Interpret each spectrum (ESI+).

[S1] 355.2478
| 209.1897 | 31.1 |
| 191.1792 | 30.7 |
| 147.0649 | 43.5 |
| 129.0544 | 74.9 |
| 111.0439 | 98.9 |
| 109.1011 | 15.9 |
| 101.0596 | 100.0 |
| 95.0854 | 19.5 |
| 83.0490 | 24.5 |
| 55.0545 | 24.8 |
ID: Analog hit: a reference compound | CCC=CCC(O)C=CC1C(O)CC2OC(=CCCCC(=O)O)CC21 | [M+H]+ | delta +4.0313 | +H4. Formula C20H34O5, [M+H]+. The formula is firmer than the structure. Retention 378 s.
Fragment ions: 55.0545 = C4H7+; 83.0490 = C5H7O+; 95.0854 = C7H11+; 101.0596 = C5H9O2+; 109.1011 = C8H13+; 111.0439 = C6H7O2+; 129.0544 = C6H9O3+; 147.0649 = C6H11O4+; 191.1792 = C14H23+

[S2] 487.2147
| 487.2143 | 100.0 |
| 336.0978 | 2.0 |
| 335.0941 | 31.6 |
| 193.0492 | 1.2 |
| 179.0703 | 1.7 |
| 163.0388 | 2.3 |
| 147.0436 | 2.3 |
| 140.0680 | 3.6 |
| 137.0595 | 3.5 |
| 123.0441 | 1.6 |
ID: C21H36NaO11+; most likely C21H36O11 as [M+Na]+. No structure assigned. (p = 0.97). Retention 169 s.
Fragment ions: 123.0441 = C7H7O2+; 137.0595 = C8H9O2+; 147.0436 = C9H7O2+; 163.0388 = C9H7O3+; 179.0703 = C10H11O3+; 335.0941 = C11H20NaO10+; 487.2143 = C21H36NaO11+ precursor

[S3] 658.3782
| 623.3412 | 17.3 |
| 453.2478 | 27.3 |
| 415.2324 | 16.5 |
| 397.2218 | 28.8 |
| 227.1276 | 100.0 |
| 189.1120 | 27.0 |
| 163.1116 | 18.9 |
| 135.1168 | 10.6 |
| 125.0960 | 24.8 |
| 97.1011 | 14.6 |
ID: Composition C33H56NO12+; not identified further. Another ion of the same compound would help confirm this. (p = 0.91). Retention 371 s.
Fragment ions: 97.1011 = C7H13+; 125.0960 = C8H13O+; 135.1168 = C10H15+; 163.1116 = C11H15O+; 189.1120 = C9H17O4+; 227.1276 = C12H19O4+; 397.2218 = C21H33O7+; 415.2324 = C21H35O8+; 453.2478 = C24H37O8+; 623.3412 = C33H51O11+ (H2O + NH3 lost)

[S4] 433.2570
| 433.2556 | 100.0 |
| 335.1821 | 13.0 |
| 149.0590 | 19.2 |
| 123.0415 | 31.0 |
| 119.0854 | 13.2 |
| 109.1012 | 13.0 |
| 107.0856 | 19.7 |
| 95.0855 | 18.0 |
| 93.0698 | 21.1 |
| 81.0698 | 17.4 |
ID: C23H38NaO6+; most likely C23H38O6 as [M+Na]+. No structure assigned. (p = 0.95). Retention 363 s.
Fragment ions: 81.0698 = C6H9+; 93.0698 = C7H9+; 95.0855 = C7H11+; 107.0856 = C8H11+; 109.1012 = C8H13+; 119.0854 = C9H11+; 123.0415 = C5H8NaO2+; 149.0590 = C9H9O2+; 335.1821 = C17H28NaO5+ (C6H10O lost); 433.2556 = C23H38NaO6+ precursor

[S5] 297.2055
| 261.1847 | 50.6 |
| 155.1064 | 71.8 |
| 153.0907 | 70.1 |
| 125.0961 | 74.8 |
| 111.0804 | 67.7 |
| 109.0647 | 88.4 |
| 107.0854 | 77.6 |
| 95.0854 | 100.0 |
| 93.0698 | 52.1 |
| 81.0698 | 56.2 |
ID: Best ion formula, uncertain: C17H29O4+. (p = 0.56). Retention 289 s.
Fragment ions: 81.0698 = C6H9+; 93.0698 = C7H9+; 95.0854 = C7H11+; 107.0854 = C8H11+; 109.0647 = C7H9O+; 111.0804 = C7H11O+; 125.0961 = C8H13O+; 153.0907 = C9H13O2+; 155.1064 = C9H15O2+; 261.1847 = C17H25O2+ (2 H2O lost)

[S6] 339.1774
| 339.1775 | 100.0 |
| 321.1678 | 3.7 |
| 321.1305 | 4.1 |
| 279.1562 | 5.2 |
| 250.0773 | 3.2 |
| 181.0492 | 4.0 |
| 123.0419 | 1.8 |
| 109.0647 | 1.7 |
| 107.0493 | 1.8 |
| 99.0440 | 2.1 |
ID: C16H28NaO6+; most likely C16H28O6 as [M+Na]+. No structure assigned. (p = 0.97). Retention 171 s.
Chance of each structure for C16H28O6 [M+Na]+: CCCC(O)CC1CC(O)C=CC(O)C(O)C(C)(C)C(=O)O1, p=0.13; other, p=0.87
Fragment ions: 99.0440 = C5H7O2+; 107.0493 = C7H7O+; 109.0647 = C7H9O+; 123.0419 = C5H8NaO2+; 181.0492 = C9H9O4+; 279.1562 = C14H24NaO4+ (C2H4O2 lost); 321.1678 = C16H26NaO5+ (H2O lost); 339.1775 = C16H28NaO6+ precursor

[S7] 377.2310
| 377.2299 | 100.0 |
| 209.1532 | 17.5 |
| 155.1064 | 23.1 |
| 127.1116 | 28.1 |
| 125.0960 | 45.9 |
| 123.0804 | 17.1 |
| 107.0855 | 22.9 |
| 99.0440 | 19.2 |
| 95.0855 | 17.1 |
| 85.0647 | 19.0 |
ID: Best ion formula, uncertain: C22H33O5+. (p = 0.84). Retention 306 s.
Fragment ions: 85.0647 = C5H9O+; 95.0855 = C7H11+; 99.0440 = C5H7O2+; 107.0855 = C8H11+; 123.0804 = C8H11O+; 125.0960 = C8H13O+; 127.1116 = C8H15O+; 155.1064 = C9H15O2+; 209.1532 = C13H21O2+; 377.2299 = C22H33O5+ precursor

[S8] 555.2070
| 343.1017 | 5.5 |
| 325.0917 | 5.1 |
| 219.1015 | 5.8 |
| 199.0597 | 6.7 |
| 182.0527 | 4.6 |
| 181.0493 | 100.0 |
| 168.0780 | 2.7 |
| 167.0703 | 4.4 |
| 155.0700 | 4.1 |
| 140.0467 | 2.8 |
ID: C26H35O13+; most likely C26H34O13 as [M+H]+. No structure assigned. Likely class: Tannins. (p = 0.99). Retention 203 s.
Chance of each structure for C26H34O13 [M+H]+: COc1cc(C(=O)OCC2OC(Oc3c(OC)cc(CCCO)cc3OC)C(O)C(O)C2O)cc(OC)c1O (in silico), p=0.12; other, p=0.88
Fragment ions: 155.0700 = C8H11O3+; 167.0703 = C9H11O3+; 181.0493 = C9H9O4+; 199.0597 = C9H11O5+; 219.1015 = C13H15O3+; 325.0917 = C15H17O8+; 343.1017 = C15H19O9+

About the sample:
Source given for the study: built environment
Mass spectrometer: Q Exactive
Preparation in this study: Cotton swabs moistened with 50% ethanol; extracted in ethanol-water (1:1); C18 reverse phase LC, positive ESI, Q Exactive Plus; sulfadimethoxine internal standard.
Run details: material: metal surface swab; surface location: building_door_handle; extract: 50% ethanol; method: C18 positive ESI Q Exactive Plus; setting: office building
Title: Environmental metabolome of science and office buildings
